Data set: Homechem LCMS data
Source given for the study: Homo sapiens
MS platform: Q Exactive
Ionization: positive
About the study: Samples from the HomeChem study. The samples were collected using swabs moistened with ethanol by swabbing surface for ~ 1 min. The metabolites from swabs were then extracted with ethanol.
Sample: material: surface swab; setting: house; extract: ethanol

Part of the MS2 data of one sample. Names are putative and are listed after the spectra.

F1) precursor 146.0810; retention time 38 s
mz:83.0856 int:2; mz:86.0965 int:41; mz:87.0441 int:24 C4H7O2+; mz:100.0392 int:13 C4H6NO2+; mz:100.0472 int:3; mz:100.0757 int:4 C5H10NO+; mz:100.1121 int:3; mz:118.0498 int:100 C4H8NO3+; mz:118.0863 int:3; mz:128.0704 int:9 C6H10NO2+; mz:146.0809 int:22 precursor
F2) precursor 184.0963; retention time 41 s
mz:86.0600 int:4; mz:87.0441 int:37 C4H7O2+; mz:96.0524 int:2; mz:98.0600 int:100 C5H8NO+; mz:99.0437 int:2; mz:110.0598 int:2; mz:110.0965 int:3; mz:138.0912 int:47 C8H12NO+; mz:166.0862 int:84 C9H12NO2+; mz:167.0700 int:2; mz:184.0964 int:36 precursor
F3) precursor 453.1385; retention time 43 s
mz:95.0490 int:3; mz:97.0281 int:2; mz:98.0602 int:2; mz:119.0489 int:2; mz:123.0439 int:45 C7H7O2+; mz:139.0389 int:100 C7H7O3+; mz:147.0438 int:18 C9H7O2+; mz:151.0385 int:4 C8H7O3+; mz:163.0391 int:5 C9H7O3+; mz:165.0546 int:19 C9H9O3+; mz:179.0703 int:3; mz:207.0650 int:6 C11H11O4+; mz:235.0591 int:2; mz:291.0855 int:19 C15H15O6+; mz:330.0844 int:3; mz:369.1089 int:3
F4) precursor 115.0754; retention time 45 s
mz:79.0544 int:6 C6H7+; mz:81.0700 int:2; mz:85.0647 int:3 C5H9O+; mz:87.0077 int:10; mz:87.0442 int:8 C4H7O2+; mz:90.9477 int:9; mz:91.9482 int:9; mz:97.0286 int:7; mz:97.0648 int:65 C6H9O+; mz:98.0963 int:9; mz:108.9581 int:1; mz:115.0754 int:100 precursor
F5) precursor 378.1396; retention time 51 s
mz:85.0286 int:11 C4H5O2+; mz:95.0490 int:10 C6H7O+; mz:109.0649 int:4 C7H9O+; mz:123.0442 int:16 C7H7O2+; mz:127.0388 int:5 C6H7O3+; mz:140.0468 int:71 C7H8O3+•; mz:155.0703 int:79 C8H11O3+; mz:173.0805 int:6 C8H13O4+; mz:180.0860 int:5 C6H14NO5+; mz:181.0496 int:13 C9H9O4+; mz:199.0600 int:100 C9H11O5+; mz:305.8158 int:4
F6) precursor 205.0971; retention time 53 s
mz:107.0855 int:5; mz:117.0699 int:3 C9H9+; mz:118.0650 int:12 C8H8N+; mz:132.0806 int:6 C9H10N+; mz:144.0808 int:18 C10H10N+; mz:145.0647 int:4; mz:145.1010 int:4; mz:146.0600 int:95 C9H8NO+; mz:153.0503 int:4; mz:159.0917 int:10 C10H11N2+; mz:163.1116 int:3; mz:165.0502 int:3; mz:170.0602 int:6 C11H8NO+; mz:173.0819 int:3; mz:187.0712 int:7; mz:187.1116 int:3; mz:188.0706 int:100 C11H10NO2+; mz:205.0980 int:7 precursor
F7) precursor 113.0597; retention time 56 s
mz:85.0649 int:54 C5H9O+; mz:95.0492 int:75 C6H7O+; mz:95.0854 int:4; mz:96.0808 int:3; mz:113.0597 int:100 precursor
F8) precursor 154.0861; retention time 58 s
mz:87.0441 int:21 C4H7O2+; mz:94.0651 int:66 C6H8N+; mz:112.0757 int:100 C6H10NO+; mz:126.0913 int:9 C7H12NO+; mz:136.0755 int:9 C8H10NO+; mz:154.0861 int:53 precursor
F9) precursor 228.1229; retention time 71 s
mz:86.0601 int:3; mz:87.0441 int:100 C4H7O2+; mz:98.0601 int:7 C5H8NO+; mz:110.0964 int:6 C7H12N+; mz:113.0597 int:35 C6H9O2+; mz:120.0807 int:15 C8H10N+; mz:130.0864 int:2; mz:131.0701 int:12 C6H11O3+; mz:138.0913 int:81 C8H12NO+; mz:140.0468 int:2; mz:141.0503 int:3; mz:156.0737 int:4; mz:166.0863 int:97 C9H12NO2+; mz:181.0495 int:2; mz:182.0529 int:8; mz:210.0830 int:2; mz:210.1124 int:29 C11H16NO3+; mz:228.1230 int:14 precursor
F10) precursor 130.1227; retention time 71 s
mz:84.0445 int:12; mz:84.0808 int:5 C5H10N+; mz:88.9525 int:5; mz:93.0699 int:5; mz:95.0855 int:100 C7H11+; mz:97.0076 int:9; mz:111.9683 int:4; mz:112.1120 int:11 C7H14N+; mz:113.0960 int:8 C7H13O+; mz:120.0234 int:3; mz:130.1226 int:100 precursor
F11) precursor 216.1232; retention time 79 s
mz:93.0698 int:13 C7H9+; mz:95.0491 int:11 C6H7O+; mz:99.0441 int:34 C5H7O2+; mz:102.0915 int:11; mz:107.0854 int:5 C8H11+; mz:109.0647 int:6 C7H9O+; mz:111.0802 int:10 C7H11O+; mz:121.0648 int:11 C8H9O+; mz:135.0807 int:8; mz:139.0752 int:12 C8H11O2+; mz:153.0909 int:14 C9H13O2+; mz:159.0653 int:6 C7H11O4+; mz:163.0750 int:9 C10H11O2+; mz:170.1539 int:50; mz:181.0857 int:100 C10H13O3+; mz:198.1129 int:5 C10H16NO3+; mz:199.0969 int:7 C10H15O4+; mz:216.1205 int:7 precursor
F12) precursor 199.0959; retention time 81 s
mz:91.0543 int:11 C7H7+; mz:93.0699 int:19 C7H9+; mz:95.0492 int:7 C6H7O+; mz:103.0542 int:8; mz:119.0491 int:2; mz:121.0648 int:26 C8H9O+; mz:125.0596 int:2 C7H9O2+; mz:135.0805 int:3; mz:137.0597 int:2; mz:138.0676 int:3; mz:139.0753 int:4 C8H11O2+; mz:148.0519 int:3; mz:149.0597 int:8; mz:166.0625 int:19 C9H10O3+•; mz:181.0859 int:100 C10H13O3+; mz:199.0942 int:21 precursor
F13) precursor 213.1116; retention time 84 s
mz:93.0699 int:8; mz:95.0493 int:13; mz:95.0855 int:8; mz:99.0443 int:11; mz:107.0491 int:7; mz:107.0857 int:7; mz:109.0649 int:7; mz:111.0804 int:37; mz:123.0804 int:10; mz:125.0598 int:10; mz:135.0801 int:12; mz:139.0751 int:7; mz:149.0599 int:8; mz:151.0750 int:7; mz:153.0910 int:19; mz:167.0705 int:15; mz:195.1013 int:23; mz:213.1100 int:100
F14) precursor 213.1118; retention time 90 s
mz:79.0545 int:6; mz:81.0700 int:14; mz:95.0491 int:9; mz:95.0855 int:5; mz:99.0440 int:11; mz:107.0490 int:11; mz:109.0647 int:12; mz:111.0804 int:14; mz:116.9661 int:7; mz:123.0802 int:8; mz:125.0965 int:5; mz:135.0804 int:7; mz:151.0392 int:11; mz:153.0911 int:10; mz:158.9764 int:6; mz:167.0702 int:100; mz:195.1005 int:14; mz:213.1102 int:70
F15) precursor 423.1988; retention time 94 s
mz:123.0443 int:55 C7H7O2+; mz:139.0390 int:100 C7H7O3+; mz:147.0445 int:17 C9H7O2+; mz:165.0547 int:23 C9H9O3+; mz:181.0495 int:11 C9H9O4+; mz:182.0655 int:5; mz:207.0643 int:6 C11H11O4+; mz:207.8788 int:5; mz:223.0937 int:11 C10H16NaO4+; mz:291.0856 int:30; mz:423.1996 int:7 precursor
F16) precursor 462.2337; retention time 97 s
mz:95.0492 int:8 C6H7O+; mz:119.0855 int:9 C9H11+; mz:135.0806 int:16; mz:159.0806 int:8 C11H11O+; mz:159.1169 int:9 C12H15+; mz:161.0962 int:11 C11H13O+; mz:165.0909 int:10 C10H13O2+; mz:175.0755 int:21 C11H11O2+; mz:175.1116 int:11 C12H15O+; mz:187.1119 int:15 C13H15O+; mz:199.1117 int:8 C14H15O+; mz:201.1273 int:12 C14H17O+; mz:203.1065 int:20 C13H15O2+; mz:211.1111 int:10 C15H15O+; mz:217.1229 int:12 C14H17O2+; mz:229.1224 int:12 C15H17O2+; mz:247.1331 int:40 C15H19O3+; mz:265.1436 int:100 C15H21O4+
F17) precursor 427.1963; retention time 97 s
mz:85.0286 int:68 C4H5O2+; mz:105.0701 int:23 C8H9+; mz:109.0648 int:24 C7H9O+; mz:119.0853 int:26 C9H11+; mz:135.0805 int:50; mz:159.0806 int:27 C11H11O+; mz:159.1172 int:37 C12H15+; mz:161.0963 int:44 C11H13O+; mz:165.0910 int:26 C10H13O2+; mz:175.0755 int:61 C11H11O2+; mz:175.1117 int:47 C12H15O+; mz:187.1117 int:31 C13H15O+; mz:201.1274 int:31 C14H17O+; mz:203.1065 int:58 C13H15O2+; mz:211.1117 int:24 C15H15O+; mz:229.1219 int:26 C15H17O2+; mz:247.1326 int:64 C15H19O3+; mz:265.1437 int:100 C15H21O4+
F18) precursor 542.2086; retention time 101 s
mz:85.0286 int:9 C4H5O2+; mz:97.0285 int:4 C5H5O2+; mz:109.0278 int:3; mz:123.0442 int:6 C7H7O2+; mz:141.0547 int:7 C7H9O3+; mz:145.0495 int:2; mz:169.0496 int:100 C8H9O4+; mz:170.0582 int:3; mz:183.0653 int:27 C9H11O4+; mz:186.0526 int:7; mz:201.0758 int:76 C9H13O5+; mz:251.2966 int:2; mz:365.7417 int:3; mz:457.8568 int:2
F19) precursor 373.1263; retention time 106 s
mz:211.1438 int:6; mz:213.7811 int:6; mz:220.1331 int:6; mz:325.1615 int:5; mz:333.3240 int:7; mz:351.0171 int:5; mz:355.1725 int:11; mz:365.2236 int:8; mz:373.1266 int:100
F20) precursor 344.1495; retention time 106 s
mz:147.0441 int:3; mz:211.0754 int:100 C14H11O2+; mz:225.0912 int:10 C15H13O2+; mz:241.0859 int:2; mz:245.0962 int:6 C18H13O+; mz:249.0910 int:5 C17H13O2+; mz:255.0797 int:2; mz:263.1067 int:13 C18H15O2+; mz:267.1018 int:3; mz:270.1125 int:5 C16H16NO3+; mz:273.0913 int:7 C19H13O2+; mz:285.1122 int:27 C17H17O4+; mz:291.1017 int:6 C19H15O3+; mz:344.1493 int:58 precursor

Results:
F1 (146.0810): C6H12NO3+; most likely C6H11NO3 as [M+H]+. No structure assigned.
F2 (184.0963): Ion formula C9H14NO3+; adduct and structure open.
Possible structures (probability): 4-(4-oxopentanoylamino)butanoic acid, CC(=O)CCC(=O)NCCCC(=O)O as [M+H-H2O]+: 0.31; 4-(pent-4-ynoylamino)butanoic acid, C#CCCC(=O)NCCCC(=O)O as [M+H]+: 0.06; none of these: 0.63
F3 (453.1385): C21H25O11+; most likely C21H24O11 as [M+H]+. No structure assigned. Class: Flavonoids.
Possible structures for C21H24O11 [M+H]+ (probability): Catechin 7-O-glucopyranoside, OCC1OC(Oc2cc(O)c3c(c2)OC(c2ccc(O)c(O)c2)C(O)C3)C(O)C(O)C1O: 0.50; Catechin-5-O-glucoside, OCC1OC(Oc2cc(O)cc3c2CC(O)C(c2ccc(O)c(O)c2)O3)C(O)C(O)C1O: 0.17; Catechin 4'-O-glucopyranoside, OCC1OC(Oc2ccc(C3Oc4cc(O)cc(O)c4CC3O)cc2O)C(O)C(O)C1O: 0.07; Catechin 3'-glucoside, OCC1OC(Oc2cc(C3Oc4cc(O)cc(O)c4CC3O)ccc2O)C(O)C(O)C1O: 0.05; none of these: 0.21
F4 (115.0754): C6H11O2+; most likely C6H10O2 as [M+H]+. No structure assigned.
Possible structures for C6H10O2 [M+H]+ (probability): 3-hexenoic acid, CCC=CCC(=O)O: 0.07; Adipaldehyde, O=CCCCCC=O: 0.06; 4-methyl-2-oxopentanal, CC(C)CC(=O)C=O: 0.05; 2,3-hexanedione, CCCC(=O)C(C)=O: 0.05; Hexane-2,5-dione, CC(=O)CCC(C)=O: 0.04; none of these: 0.73
F5 (378.1396): [M+NH4]+ of C15H20O10: Glucosyringic acid, COc1cc(C(=O)O)cc(OC)c1OC1OC(CO)C(O)C(O)C1O, or an isomer much like it. Class: Tannins.
Possible structures for C15H20O10 [M+NH4]+ (probability): Glucosyringic acid, COc1cc(C(=O)O)cc(OC)c1OC1OC(CO)C(O)C(O)C1O: 0.40; Benzoic acid + 1O, 2MeO, O-Hex, COc1cc(C(=O)OC2OC(CO)C(O)C(O)C2O)cc(OC)c1O: 0.12; none of these: 0.48
F6 (205.0971): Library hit: Tryptophan; C11H12N2O2; [M+H]+; NC(Cc1c[nH]c2ccccc12)C(=O)O. Ambiguous: O=C(O)CNCc1c[nH]c2ccccc12 fits too. Compound class: Indoles and derivatives.
F7 (113.0597): C6H9O2+; most likely C6H8O2 as [M+H]+. No structure assigned.
Possible structures for C6H8O2 [M+H]+ (probability): 3-Methyl-1,2-cyclopentanedione, CC1CCC(=O)C1=O: 0.13; 4-methyl-2-oxopent-3-enal, CC(C)=CC(=O)C=O: 0.06; 2-methylpent-2-enedial, CC(C=O)=CCC=O: 0.03; none of these: 0.78
F8 (154.0861): Ion formula C8H12NO2+; adduct and structure open.
F9 (228.1229): Ion formula C11H18NO4+; adduct and structure open.
F10 (130.1227): Ion formula C7H16NO+; adduct and structure open.
F11 (216.1232): C10H18NO4+; most likely C10H14O4 as [M+NH4]+. No structure assigned.
F12 (199.0959): Level 3: related to the [M+H]+ ion of (3,5-dimethoxyphenyl)methan-1-ol, COc1cc(CO)cc(OC)c1, with +CH2O (+30.0106 Da). Ion C10H15O4+, neutral C10H14O4. Treat the relationship as a lead only.
F13 (213.1116): Not annotated.
F14 (213.1118): Unassigned.
F15 (423.1988): Ion formula C20H32NaO8+; adduct and structure open.
F16 (462.2337): C21H36NO10+; most likely C21H32O10 as [M+NH4]+. No structure assigned. Class: Prenol lipids.
Possible structures for C21H32O10 [M+NH4]+ (probability): dihydrophaseic acid 4-O-glucoside, CC(C=CC1(O)C2(C)COC1(C)CC(OC1OC(CO)C(O)C(O)C1O)C2)=CC(=O)O: 0.27; CC1C2(OC3OC(CO)C(O)C(O)C3O)CC34CC(=O)OC3(CC(O)C4C)C1(C)CO2: 0.05; none of these: 0.68
F17 (427.1963): C21H31O9+; most likely C21H30O9 as [M+H]+. No structure assigned.
F18 (542.2086): C21H36NO15+; most likely C21H32O15 as [M+NH4]+. No structure assigned.
Possible structures for C21H32O15 [M+NH4]+ (probability): COc1cc(OC2OC(CO)C(O)C(O)C2O)c(OC)c(OC)c1OC1OC(CO)C(O)C(O)C1O (in silico): 0.13; COc1cc(OC)c(OC2OC(CO)C(O)C(O)C2O)c(OC)c1OC1OC(CO)C(O)C(O)C1O (in silico): 0.03; none of these: 0.84
F19 (373.1263): No annotation.
F20 (344.1495): Tentative composition C19H22NO5+.
